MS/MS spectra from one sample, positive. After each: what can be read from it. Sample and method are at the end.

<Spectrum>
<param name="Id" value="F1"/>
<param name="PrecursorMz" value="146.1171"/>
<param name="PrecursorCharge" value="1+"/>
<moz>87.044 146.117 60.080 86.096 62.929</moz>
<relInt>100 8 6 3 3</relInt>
<ann>"C4H7O2+ (loss of C3H9N)" "precursor" "C3H10N+ (loss of C4H6O2)" "" ""</ann>
</Spectrum>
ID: Composition C7H16NO2+; not identified further. Confidence 1.00. tR 3.3 min. Collision energy 35.

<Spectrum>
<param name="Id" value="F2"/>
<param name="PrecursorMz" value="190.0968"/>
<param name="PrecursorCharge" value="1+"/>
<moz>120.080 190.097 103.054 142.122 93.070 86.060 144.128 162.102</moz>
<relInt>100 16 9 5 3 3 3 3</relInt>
<ann>"C8H10N+ (loss of C2H2N2O)" "precursor" "C8H7+ (loss of C2H5N3O)" "" "" "" "" ""</ann>
</Spectrum>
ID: Likely formula C10H11N3O ([M+H]+, ion C10H12N3O+). Confidence 0.97. tR 3.4 min. Collision energy 35.
Chance of each structure for C10H11N3O [M+H]+: 2-amino-4-benzyl-1,4-dihydroimidazol-5-one, NC1=NC(Cc2ccccc2)C(=O)N1 0.13; other 0.87

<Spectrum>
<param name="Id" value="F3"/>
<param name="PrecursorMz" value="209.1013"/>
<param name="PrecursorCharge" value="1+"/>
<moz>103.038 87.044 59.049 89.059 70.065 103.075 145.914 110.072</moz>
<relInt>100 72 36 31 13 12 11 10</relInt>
<ann>"C4H7O3+" "C4H7O2+" "C3H7O+" "C4H9O2+" "" "C5H11O2+" "" ""</ann>
</Spectrum>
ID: Ion C8H17O6+; neutral C8H16O6, RDBE 1; structure open. tR 3.4 min. Collision energy 35.

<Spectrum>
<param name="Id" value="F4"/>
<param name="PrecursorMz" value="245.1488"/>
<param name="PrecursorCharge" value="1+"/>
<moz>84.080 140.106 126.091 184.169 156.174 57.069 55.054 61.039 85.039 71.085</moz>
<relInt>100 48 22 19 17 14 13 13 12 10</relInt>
<ann>"C5H10N+" "C8H14NO+" "C7H12NO+" "" "" "C4H9+" "C4H7+" "" "C3H5N2O+" "C5H11+"</ann>
</Spectrum>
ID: Composition C11H21N2O4+; not identified further. Confidence 0.92. tR 3.4 min. Collision energy 35.

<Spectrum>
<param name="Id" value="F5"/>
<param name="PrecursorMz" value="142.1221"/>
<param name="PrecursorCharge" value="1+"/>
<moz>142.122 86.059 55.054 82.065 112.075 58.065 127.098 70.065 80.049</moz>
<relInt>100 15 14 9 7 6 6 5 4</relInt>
<ann>"precursor" "C4H8NO+ (loss of C4H8)" "C4H7+ (loss of C4H9NO)" "C5H8N+ (loss of C3H8O)" "C6H10NO+ (loss of C2H6)" "C3H8N+ (loss of C5H8O)" "" "C4H8N+ (loss of C4H8O)" "C5H6N+ (loss of C3H10O)"</ann>
</Spectrum>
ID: Composition C8H16NO+; not identified further. May be an in-source fragment. Confidence 1.00. tR 3.4 min. Collision energy 35.

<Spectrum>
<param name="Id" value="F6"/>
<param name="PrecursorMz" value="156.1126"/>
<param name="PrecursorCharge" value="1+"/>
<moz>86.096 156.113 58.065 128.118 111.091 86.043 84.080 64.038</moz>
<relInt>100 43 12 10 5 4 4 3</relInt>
<ann>"C5H12N+ (loss of C2H2N2O)" "precursor" "C3H8N+ (loss of C4H6N2O)" "C6H14N3+ (loss of CO)" "C6H11N2+ (loss of CH3NO)" "" "" ""</ann>
</Spectrum>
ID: Likely formula C7H13N3O ([M+H]+, ion C7H14N3O+). Confidence 0.95. tR 3.4 min. Collision energy 35.
Chance of each structure for C7H13N3O [M+H]+: 2-amino-4-butan-2-yl-1,4-dihydroimidazol-5-one, CCC(C)C1N=C(N)NC1=O 0.12; other 0.88

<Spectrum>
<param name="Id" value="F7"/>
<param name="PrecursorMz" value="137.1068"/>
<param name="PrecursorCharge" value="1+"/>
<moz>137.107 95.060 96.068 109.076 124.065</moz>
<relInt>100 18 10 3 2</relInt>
<ann>"precursor" "C5H7N2+ (loss of C3H6)" "" "C6H9N2+ (loss of C2H4)" ""</ann>
</Spectrum>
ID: Composition C8H13N2+; not identified further. Confidence 1.00. tR 3.4 min. Collision energy 35.

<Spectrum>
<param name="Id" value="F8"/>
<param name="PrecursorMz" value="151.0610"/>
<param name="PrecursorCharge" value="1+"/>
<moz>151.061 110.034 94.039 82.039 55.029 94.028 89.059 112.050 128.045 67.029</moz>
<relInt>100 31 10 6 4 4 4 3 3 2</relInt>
<ann>"precursor" "C4H4N3O+ (loss of C2H3N)" "C4H4N3+ (loss of C2H3NO)" "C3H4N3+ (loss of C3H3NO)" "C2H3N2+ (loss of C4H4N2O)" "C5H4NO+ (loss of CH3N3)" "" "C4H6N3O+ (loss of C2HN)" "" "C3H3N2+ (loss of C3H4N2O)"</ann>
</Spectrum>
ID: Composition C6H7N4O+; not identified further. Confidence 1.00. tR 3.4 min. Collision energy 35.

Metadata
Species: Homo sapiens
Mass spectrometer: Obitrap ID-X Tribrid
Sample metadata: decomposition stage: Fresh; method: HILIC, positive ESI, metabolomics; time: 2-10 days (fresh, pre-placement); clinical group: deceased body donor; material: tibial bone
Project: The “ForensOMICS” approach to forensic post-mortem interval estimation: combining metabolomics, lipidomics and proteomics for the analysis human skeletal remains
